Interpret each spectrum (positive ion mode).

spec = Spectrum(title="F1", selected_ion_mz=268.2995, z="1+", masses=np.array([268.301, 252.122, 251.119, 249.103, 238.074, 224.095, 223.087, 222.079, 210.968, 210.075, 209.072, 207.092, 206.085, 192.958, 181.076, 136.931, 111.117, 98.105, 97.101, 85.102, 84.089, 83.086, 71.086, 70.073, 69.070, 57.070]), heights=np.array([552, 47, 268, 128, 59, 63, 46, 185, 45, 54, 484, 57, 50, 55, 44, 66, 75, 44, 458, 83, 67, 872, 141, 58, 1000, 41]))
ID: The ion is C18H38N+. Confidence 1.00. Eluted at 21.5 min.
Peak formulas, by exact mass: 268.301 C18H38N+ precursor; 111.117 C8H15+; 97.101 C7H13+; 85.102 C6H13+; 83.086 C6H11+; 71.086 C5H11+; 69.070 C5H9+; 57.070 C4H9+

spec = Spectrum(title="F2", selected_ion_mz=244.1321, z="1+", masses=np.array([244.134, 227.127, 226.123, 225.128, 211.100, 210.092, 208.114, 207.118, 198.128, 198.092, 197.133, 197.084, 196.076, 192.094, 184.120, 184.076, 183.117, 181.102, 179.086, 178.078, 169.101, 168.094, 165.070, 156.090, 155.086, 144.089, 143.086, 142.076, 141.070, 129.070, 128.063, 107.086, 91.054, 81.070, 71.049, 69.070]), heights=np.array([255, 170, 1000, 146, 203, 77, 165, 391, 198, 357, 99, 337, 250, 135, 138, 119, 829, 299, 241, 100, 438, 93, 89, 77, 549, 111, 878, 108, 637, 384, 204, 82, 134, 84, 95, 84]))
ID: C15H18NO2+; most likely C15H17NO2 as [M+H]+. No structure assigned. Confidence 0.95. Eluted at 21.7 min.
Peak formulas, by exact mass: 244.134 C15H18NO2+ precursor; 226.123 C15H16NO+; 211.100 C14H13NO+•; 210.092 C14H12NO+; 198.128 C14H16N+; 198.092 C13H12NO+; 197.084 C13H11NO+•; 196.076 C13H10NO+; 192.094 C15H12+•; 184.076 C12H10NO+; 183.117 C14H15+; 181.102 C14H13+; 179.086 C14H11+; 178.078 C14H10+•; 169.101 C13H13+; 165.070 C13H9+; 155.086 C12H11+; 143.086 C11H11+; 141.070 C11H9+; 129.070 C10H9+; 128.063 C10H8+•; 107.086 C8H11+; 91.054 C7H7+; 81.070 C6H9+; 71.049 C4H7O+; 69.070 C5H9+

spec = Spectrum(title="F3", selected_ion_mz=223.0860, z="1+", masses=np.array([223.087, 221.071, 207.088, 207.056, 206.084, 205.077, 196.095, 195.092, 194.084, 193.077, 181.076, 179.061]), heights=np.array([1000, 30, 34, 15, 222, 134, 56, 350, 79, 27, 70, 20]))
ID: The ion is C14H11N2O+. Confidence 1.00. Eluted at 21.8 min.
Peak formulas, by exact mass: 223.087 C14H11N2O+ precursor; 207.056 C13H7N2O+; 206.084 C14H10N2+•; 205.077 C14H9N2+; 195.092 C13H11N2+; 194.084 C13H10N2+•; 193.077 C13H9N2+; 181.076 C12H9N2+; 179.061 C12H7N2+

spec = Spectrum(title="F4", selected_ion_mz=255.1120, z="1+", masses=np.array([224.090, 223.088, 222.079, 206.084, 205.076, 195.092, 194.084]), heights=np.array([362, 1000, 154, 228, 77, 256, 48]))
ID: C15H15N2O2+; most likely C15H14N2O2 as [M+H]+. No structure assigned. Confidence 0.97. Eluted at 21.8 min.
Peak formulas, by exact mass: 223.088 C14H11N2O+; 222.079 C14H10N2O+•; 206.084 C14H10N2+•; 205.076 C14H9N2+; 195.092 C13H11N2+

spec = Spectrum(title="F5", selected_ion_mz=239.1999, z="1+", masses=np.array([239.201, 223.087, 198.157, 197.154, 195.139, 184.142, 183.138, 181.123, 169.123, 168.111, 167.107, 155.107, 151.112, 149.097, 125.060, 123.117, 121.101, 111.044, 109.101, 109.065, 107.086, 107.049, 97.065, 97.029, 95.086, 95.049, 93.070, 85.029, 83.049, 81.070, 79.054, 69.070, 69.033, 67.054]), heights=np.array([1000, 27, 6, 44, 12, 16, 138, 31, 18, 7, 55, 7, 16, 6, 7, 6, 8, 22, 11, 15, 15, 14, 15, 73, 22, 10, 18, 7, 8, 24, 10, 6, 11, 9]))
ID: C15H27O2+; most likely C15H26O2 as [M+H]+. No structure assigned. Confidence 1.00. Eluted at 21.9 min.
Peak formulas, by exact mass: 239.201 C15H27O2+ precursor; 197.154 C12H21O2+; 195.139 C12H19O2+; 183.138 C11H19O2+; 181.123 C11H17O2+; 169.123 C10H17O2+; 167.107 C10H15O2+; 155.107 C9H15O2+; 151.112 C10H15O+; 125.060 C7H9O2+; 123.117 C9H15+; 121.101 C9H13+; 111.044 C6H7O2+; 109.101 C8H13+; 109.065 C7H9O+; 107.086 C8H11+; 107.049 C7H7O+; 97.065 C6H9O+; 97.029 C5H5O2+; 95.086 C7H11+; 95.049 C6H7O+; 93.070 C7H9+; 85.029 C4H5O2+; 83.049 C5H7O+; 81.070 C6H9+; 79.054 C6H7+; 69.070 C5H9+; 69.033 C4H5O+; 67.054 C5H7+

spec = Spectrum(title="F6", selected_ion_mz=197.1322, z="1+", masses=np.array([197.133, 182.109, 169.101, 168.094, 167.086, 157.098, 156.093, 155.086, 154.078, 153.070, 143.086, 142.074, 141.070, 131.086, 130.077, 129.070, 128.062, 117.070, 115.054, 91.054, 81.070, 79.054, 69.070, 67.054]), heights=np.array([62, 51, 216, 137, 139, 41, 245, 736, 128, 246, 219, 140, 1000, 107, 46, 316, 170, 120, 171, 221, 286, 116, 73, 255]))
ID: The ion is C15H17+. Confidence 0.99. Eluted at 22.0 min.
Peak formulas, by exact mass: 197.133 C15H17+ precursor; 169.101 C13H13+; 168.094 C13H12+•; 167.086 C13H11+; 156.093 C12H12+•; 155.086 C12H11+; 154.078 C12H10+•; 153.070 C12H9+; 143.086 C11H11+; 141.070 C11H9+; 131.086 C10H11+; 129.070 C10H9+; 128.062 C10H8+•; 117.070 C9H9+; 115.054 C9H7+; 91.054 C7H7+; 81.070 C6H9+; 79.054 C6H7+; 69.070 C5H9+; 67.054 C5H7+

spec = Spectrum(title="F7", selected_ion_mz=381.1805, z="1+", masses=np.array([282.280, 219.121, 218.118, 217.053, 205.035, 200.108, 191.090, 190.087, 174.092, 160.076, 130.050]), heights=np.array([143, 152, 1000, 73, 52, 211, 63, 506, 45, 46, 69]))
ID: C22H25N2O4+; most likely C22H24N2O4 as [M+H]+. No structure assigned. Confidence 0.91. Eluted at 22.2 min.
Peak formulas, by exact mass: 218.118 C13H16NO2+; 200.108 C13H14NO+; 190.087 C11H12NO2+; 174.092 C11H12NO+; 160.076 C10H10NO+; 130.050 C5H8NO3+

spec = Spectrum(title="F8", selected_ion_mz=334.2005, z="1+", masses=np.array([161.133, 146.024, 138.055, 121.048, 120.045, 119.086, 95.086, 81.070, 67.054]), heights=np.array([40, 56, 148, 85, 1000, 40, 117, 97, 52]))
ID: C19H28NO4+; most likely C19H27NO4 as [M+H]+. No structure assigned. Confidence 0.91. Eluted at 22.3 min.
Peak formulas, by exact mass: 161.133 C12H17+; 138.055 C7H8NO2+; 120.045 C7H6NO+; 119.086 C9H11+; 95.086 C7H11+; 81.070 C6H9+; 67.054 C5H7+

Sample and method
Species: Pseudomonas aurantiaca
MS platform: maXis
Preparation in this study: Cultures grown in DMBgly, KsB, MM9 or R4 media; extracts analysed by LC-MS/MS on a maXis qTOF.
Sample metadata: strain: PB-St2
Dataset: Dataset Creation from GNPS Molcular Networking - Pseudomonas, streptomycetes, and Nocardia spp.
